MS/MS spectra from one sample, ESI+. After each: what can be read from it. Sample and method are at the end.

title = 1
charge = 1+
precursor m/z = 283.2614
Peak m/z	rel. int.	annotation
97.102	18	C7H13+ (C11H22O2 lost)
109.097	22
163.150	20
165.163	19	C12H21+ (C6H14O2 lost)
177.168	18
181.159	28	C12H21O+ (C6H14O lost)
185.142	18
247.243	83	C18H31+ (2 H2O lost)
248.247	31
265.253	100	C18H33O+ (H2O lost)
Result: Composition C18H35O2+; not identified further. Retention 7.8 min.

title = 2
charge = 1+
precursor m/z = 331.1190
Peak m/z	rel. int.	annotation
105.034	8	C7H5O+
121.027	13	C7H5O2+
149.061	58	C9H9O2+ (C9H10O4 lost)
150.066	9
165.019	8	C8H5O4+ (C10H14O2 lost)
165.055	100	C9H9O3+ (C9H10O3 lost)
166.059	6
167.067	6
171.137	6
315.126	5
Result: Likely formula C18H18O6 ([M+H]+, ion C18H19O6+). Class: Benzene and substituted derivatives. Retention 4.6 min.
Structure candidates for C18H18O6 [M+H]+, most likely first: O=C(OCCOCCOC(=O)c1ccc(O)cc1)c1ccccc1 (in silico): 9%; O=C(OCCOCCOC(=O)c1ccccc1O)c1ccccc1 (in silico): 5%; not listed: 86%

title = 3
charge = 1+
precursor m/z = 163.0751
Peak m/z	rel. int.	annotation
105.035	50	C7H5O+ (C3H6O lost)
141.018	12
163.076	100	C10H11O2+ precursor
Result: Composition C10H11O2+; not identified further. Retention 3.5 min.
Structure candidates, most likely first: Benzoylacetone, CC(=O)CC(=O)c1ccccc1 as [M+H]+: 16%; 3-hydroxypropyl benzoate, O=C(OCCCO)c1ccccc1 as [M+H-H2O]+: 11%; 2-hydroxypropyl benzoate, CC(O)COC(=O)c1ccccc1 as [M+H-H2O]+: 5%; Allyl benzoate, C=CCOC(=O)c1ccccc1 as [M+H]+: 3%; not listed: 65%

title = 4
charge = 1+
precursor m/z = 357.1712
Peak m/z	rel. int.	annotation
105.014	10
105.034	32	C7H5O+
119.050	14	C8H7O+
163.077	100	C10H11O2+ (C11H14O3 lost)
177.093	71	C11H13O2+ (C10H12O3 lost)
178.090	16
179.036	9	C9H7O4+ (C12H18O lost)
279.225	18
315.197	10
355.280	63
Result: Likely formula C21H24O5 ([M+H]+, ion C21H25O5+). Class: Benzene and substituted derivatives. Retention 6.4 min.

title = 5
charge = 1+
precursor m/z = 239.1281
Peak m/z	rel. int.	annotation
105.035	28	C7H5O+ (C6H14O3 lost)
139.002	10
163.074	100	C10H11O2+ (C3H8O2 lost)
164.084	28
168.103	9
195.108	9
201.001	10
214.917	8
220.111	14
221.148	8
Result: Likely formula C13H18O4 ([M+H]+, ion C13H19O4+). Class: Benzene and substituted derivatives. Retention 3.6 min.
Structure candidates for C13H18O4 [M+H]+, most likely first: 1-(2-hydroxypropoxy)propan-2-yl benzoate, CC(O)COCC(C)OC(=O)c1ccccc1: 30%; 3-(3-hydroxypropoxy)propyl benzoate, O=C(OCCCOCCCO)c1ccccc1: 12%; 2-(2-hydroxypropoxy)propyl benzoate, CC(O)COC(C)COC(=O)c1ccccc1: 6%; 1-(1-hydroxypropan-2-yloxy)propan-2-yl benzoate, CC(CO)OCC(C)OC(=O)c1ccccc1: 6%; 2-(1-hydroxypropan-2-yloxy)propyl benzoate, CC(CO)OC(C)COC(=O)c1ccccc1: 3%; not listed: 43%

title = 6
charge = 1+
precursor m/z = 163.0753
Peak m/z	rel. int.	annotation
105.011	2
105.034	17	C7H5O+ (C3H6O lost)
106.038	1
131.050	1	C9H7O+ (CH4O lost)
139.985	2
163.075	100	C10H11O2+ precursor
Result: Composition C10H11O2+; not identified further. Possibly formed in the source. Retention 4.0 min.

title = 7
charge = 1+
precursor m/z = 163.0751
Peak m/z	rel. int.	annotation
101.099	5
105.034	29	C7H5O+ (C3H6O lost)
113.101	3
118.998	3
139.975	3
163.074	100	C10H11O2+ precursor
Result: Composition C10H11O2+; not identified further. Possibly formed in the source. Retention 3.6 min.

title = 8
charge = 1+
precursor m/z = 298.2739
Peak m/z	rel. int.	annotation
95.088	14
135.084	9
239.200	14	C15H27O2+ (C3H9N lost)
239.234	55
240.243	15
242.218	9
247.248	9
257.249	100	C16H33O2+ (C2H3N lost)
258.258	24
298.274	10	C18H36NO2+ precursor
Result: Composition C18H36NO2+; not identified further. Retention 7.6 min.

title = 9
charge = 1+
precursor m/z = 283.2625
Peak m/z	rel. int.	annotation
111.118	21	C8H15+ (C10H20O2 lost)
129.094	16
157.123	25	C9H17O2+ (C9H18 lost)
163.151	42
185.157	18
209.194	18
247.240	78	C18H31+ (2 H2O lost)
265.253	100	C18H33O+ (H2O lost)
266.265	17
283.262	51	C18H35O2+ precursor
Result: Composition C18H35O2+; not identified further. Class: Fatty Acyls. Retention 7.7 min.

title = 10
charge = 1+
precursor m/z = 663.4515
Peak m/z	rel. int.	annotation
327.084	36
383.137	24	C22H24O4P+
439.211	28
495.265	51	C30H40O4P+ (C12H24 lost)
496.276	22
551.327	61	C34H48O4P+ (C8H16 lost)
552.333	18
607.401	28
608.390	23
663.455	100	C42H64O4P+ precursor
Result: C42H63O4P, [M+H]+: Tris(2,4-di-tert-butylphenyl)phosphate or an isomer (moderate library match). CC(C)(C)c1ccc(OP(=O)(Oc2ccc(C(C)(C)C)cc2C(C)(C)C)Oc2ccc(C(C)(C)C)cc2C(C)(C)C)c(C(C)(C)C)c1. (Organic acids and derivatives > Organic phosphoric acids and derivatives). Retention 8.8 min.

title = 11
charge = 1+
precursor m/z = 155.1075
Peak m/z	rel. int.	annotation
95.051	7	C6H7O+ (C3H8O lost)
95.087	9	C7H11+ (C2H4O2 lost)
105.037	7
109.102	100	C8H13+ (CH2O2 lost)
110.107	10
119.091	5
137.076	5
137.096	14	C9H13O+ (H2O lost)
138.102	5
155.108	34	C9H15O2+ precursor
Result: Likely formula C9H14O2 ([M+H]+, ion C9H15O2+). Retention 4.3 min.
Structure candidates for C9H14O2 [M+H]+, most likely first: 2-nonen-4-olide, CCCCCC1C=CC(=O)O1: 43%; 2-butan-2-yl-2,3-dihydropyran-6-one, CCC(C)C1CC=CC(=O)O1: 5%; 2-butyl-3-methyl-2H-furan-5-one, CCCCC1OC(=O)C=C1C: 3%; not listed: 49%

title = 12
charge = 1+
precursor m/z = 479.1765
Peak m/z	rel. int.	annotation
167.073	25
185.080	100	C9H13O4+
194.060	23
197.080	29	C10H13O4+
209.081	87	C11H13O4+
227.093	81	C11H15O5+
263.092	23	C14H15O5+
281.105	84	C14H17O6+ (C6H14O7 lost)
299.112	22	C14H19O7+ (C6H12O6 lost)
317.122	28
Result: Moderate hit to Kelampayoside A, COc1cc(OC2OC(COC3OCC(O)(CO)C3O)C(O)C(O)C2O)cc(OC)c1OC; C20H30O13 as [M+H]+. The formula is firmer than the structure. The isomer 2-[(3,4,5-trihydroxyoxan-2-yl)oxymethyl]-6-(3,4,5-trimethoxyphenoxy)oxane-3,4,5-triol (COc1cc(OC2OC(COC3OCC(O)C(O)C3O)C(O)C(O)C2O)cc(OC)c1OC) fits about as well. (Organic oxygen compounds / Organooxygen compounds). Retention 2.2 min.

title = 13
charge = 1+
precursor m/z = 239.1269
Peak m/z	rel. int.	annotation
105.007	7
105.034	35	C7H5O+ (C6H14O3 lost)
117.091	8	C6H13O2+ (C7H6O2 lost)
149.123	7
163.076	100	C10H11O2+ (C3H8O2 lost)
164.073	15
179.927	5
193.090	7
203.180	3
Result: Likely formula C13H18O4 ([M+H]+, ion C13H19O4+). Class: Benzene and substituted derivatives. Retention 5.6 min.
Structure candidates for C13H18O4 [M+H]+, most likely first: 1-(2-hydroxypropoxy)propan-2-yl benzoate, CC(O)COCC(C)OC(=O)c1ccccc1: 30%; 3-(3-hydroxypropoxy)propyl benzoate, O=C(OCCCOCCCO)c1ccccc1: 12%; 2-(2-hydroxypropoxy)propyl benzoate, CC(O)COC(C)COC(=O)c1ccccc1: 6%; 1-(1-hydroxypropan-2-yloxy)propan-2-yl benzoate, CC(CO)OCC(C)OC(=O)c1ccccc1: 6%; 2-(1-hydroxypropan-2-yloxy)propyl benzoate, CC(CO)OC(C)COC(=O)c1ccccc1: 3%; not listed: 43%

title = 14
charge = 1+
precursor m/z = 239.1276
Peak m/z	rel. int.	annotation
95.038	10
95.088	13
105.034	19	C7H5O+ (C6H14O3 lost)
117.068	9
117.090	10	C6H13O2+ (C7H6O2 lost)
149.043	9
163.076	100	C10H11O2+ (C3H8O2 lost)
181.088	11	C10H13O3+ (C3H6O lost)
219.052	11
239.126	20	C13H19O4+ precursor
Result: Likely formula C13H18O4 ([M+H]+, ion C13H19O4+). Class: Benzene and substituted derivatives. Retention 0.9 min.
Structure candidates for C13H18O4 [M+H]+, most likely first: 1-(2-hydroxypropoxy)propan-2-yl benzoate, CC(O)COCC(C)OC(=O)c1ccccc1: 30%; 3-(3-hydroxypropoxy)propyl benzoate, O=C(OCCCOCCCO)c1ccccc1: 12%; 2-(2-hydroxypropoxy)propyl benzoate, CC(O)COC(C)COC(=O)c1ccccc1: 6%; 1-(1-hydroxypropan-2-yloxy)propan-2-yl benzoate, CC(CO)OCC(C)OC(=O)c1ccccc1: 6%; 2-(1-hydroxypropan-2-yloxy)propyl benzoate, CC(CO)OC(C)COC(=O)c1ccccc1: 3%; not listed: 43%

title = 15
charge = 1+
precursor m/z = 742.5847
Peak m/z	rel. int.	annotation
250.247	12
262.255	100	C18H32N+
263.260	17
280.261	9	C18H34NO+
300.293	9	C18H38NO2+
544.502	16
562.525	36	C36H68NO3+ (C6H12O6 lost)
563.521	11	C40H67O+ (C2H13NO8 lost)
724.571	54	C42H78NO8+ (H2O lost)
725.583	22
Result: Likely formula C42H79NO9 ([M+H]+, ion C42H80NO9+). Class: Sphingolipids. Retention 8.9 min.

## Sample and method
Species: Homo sapiens
Mass spectrometer: maXis
Extract: 80% methanol
Treatment: decomposition of donor body outdoors
Method: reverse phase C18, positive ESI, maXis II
Clinical group: deceased
Material: skin swab
Dataset: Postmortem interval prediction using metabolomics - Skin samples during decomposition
